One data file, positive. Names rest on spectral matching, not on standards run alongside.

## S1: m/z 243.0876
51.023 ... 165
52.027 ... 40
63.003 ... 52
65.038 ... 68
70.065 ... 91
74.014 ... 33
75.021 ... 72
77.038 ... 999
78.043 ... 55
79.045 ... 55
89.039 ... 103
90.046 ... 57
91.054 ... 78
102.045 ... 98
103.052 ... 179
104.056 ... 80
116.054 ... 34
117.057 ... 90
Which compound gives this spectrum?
Tentative: lumichrome (C12H10N4O2, [M+H]+), Cc1cc2nc3[nH]c(=O)[nH]c(=O)c3nc2cc1C, or a close isomer. It comes off at 1.3 min.
Assigned peaks: 51.023 = C4H3+ (loss of C8H8N4O2); 65.038 = C5H5+ (loss of C7H6N4O2); 77.038 = C6H5+ (loss of C6H6N4O2); 89.039 = C7H5+ (loss of C5H6N4O2); 91.054 = C7H7+ (loss of C5H4N4O2); 103.052 = C8H7+ (loss of C4H4N4O2)

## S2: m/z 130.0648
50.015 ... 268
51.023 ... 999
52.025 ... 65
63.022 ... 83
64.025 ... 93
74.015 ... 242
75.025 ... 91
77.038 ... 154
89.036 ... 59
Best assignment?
Quinoline, C9H7N, [M+H]+, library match (level 2). SMILES c1ccc2ncccc2c1 Isomers are not excluded. Belongs to Organoheterocyclic compounds / Quinolines and derivatives. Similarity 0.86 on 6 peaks. It comes off at 1.3 min.
Assigned peaks: 51.023 = C4H3+ (loss of C5H5N); 63.022 = C5H3+ (loss of C4H5N); 77.038 = C6H5+ phenyl

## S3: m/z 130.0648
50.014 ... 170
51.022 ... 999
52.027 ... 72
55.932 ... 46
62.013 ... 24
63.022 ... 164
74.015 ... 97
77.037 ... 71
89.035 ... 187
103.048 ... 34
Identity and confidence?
Level 3: C9H7N | [M+H]+ | Quinoline or isomer | c1ccc2ncccc2c1. Compound class: Organoheterocyclic compounds / Quinolines and derivatives. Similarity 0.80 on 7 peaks. It comes off at 1.3 min.
Assigned peaks: 51.022 = C4H3+ (loss of C5H5N); 63.022 = C5H3+ (loss of C4H5N); 77.037 = C6H5+ (loss of C3H3N)

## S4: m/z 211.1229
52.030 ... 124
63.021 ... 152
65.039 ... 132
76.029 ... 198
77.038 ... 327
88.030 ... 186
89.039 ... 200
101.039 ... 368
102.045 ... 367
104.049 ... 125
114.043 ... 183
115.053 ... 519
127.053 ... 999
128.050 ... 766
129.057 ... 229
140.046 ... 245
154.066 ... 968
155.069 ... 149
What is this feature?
C14H15N2+; most likely C14H14N2 as [M+H]+. No structure assigned. Estimated probability 0.95. It comes off at 1.3 min.
Ranked candidates for C14H14N2 [M+H]+: 1-propyl-9H-pyrido[3,4-b]indole, CCCc1nccc2c1[nH]c1ccccc12, p=0.41; other, p=0.59
Assigned peaks: 63.021 = C5H3+ (loss of C9H12N2); 65.039 = C5H5+ (loss of C9H10N2); 77.038 = C6H5+ (loss of C8H10N2); 89.039 = C7H5+ (loss of C7H10N2); 101.039 = C8H5+ (loss of C6H10N2); 104.049 = C7H6N+ (loss of C7H9N); 115.053 = C9H7+ (loss of C5H8N2); 127.053 = C10H7+ (loss of C4H8N2); 128.050 = C9H6N+ (loss of C5H9N); 154.066 = C11H8N+ (loss of C3H7N)

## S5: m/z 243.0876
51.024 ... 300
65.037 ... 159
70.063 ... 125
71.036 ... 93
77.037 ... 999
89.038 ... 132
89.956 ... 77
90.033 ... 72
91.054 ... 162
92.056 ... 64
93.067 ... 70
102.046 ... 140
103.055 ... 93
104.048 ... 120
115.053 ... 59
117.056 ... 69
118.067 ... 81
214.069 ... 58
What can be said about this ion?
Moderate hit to lumichrome, Cc1cc2nc3[nH]c(=O)[nH]c(=O)c3nc2cc1C; C12H10N4O2 as [M+H]+. The formula is firmer than the structure. Class: Pteridines and derivatives. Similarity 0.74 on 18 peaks. It comes off at 1.3 min.
Assigned peaks: 51.024 = C4H3+ (loss of C8H8N4O2); 65.037 = C5H5+ (loss of C7H6N4O2); 77.037 = C6H5+ (loss of C6H6N4O2); 89.038 = C7H5+ (loss of C5H6N4O2); 90.033 = C6H4N+ (loss of C6H7N3O2); 91.054 = C7H7+ (loss of C5H4N4O2); 103.055 = C8H7+ (loss of C4H4N4O2); 104.048 = C7H6N+ (loss of C5H5N3O2)

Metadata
Organism: Antarctic bacteria
Instrument: Agilent QTOF
Preparation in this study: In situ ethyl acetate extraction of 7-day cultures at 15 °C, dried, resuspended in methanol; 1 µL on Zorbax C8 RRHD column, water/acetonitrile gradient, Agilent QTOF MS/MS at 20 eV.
Medium: M1
Title: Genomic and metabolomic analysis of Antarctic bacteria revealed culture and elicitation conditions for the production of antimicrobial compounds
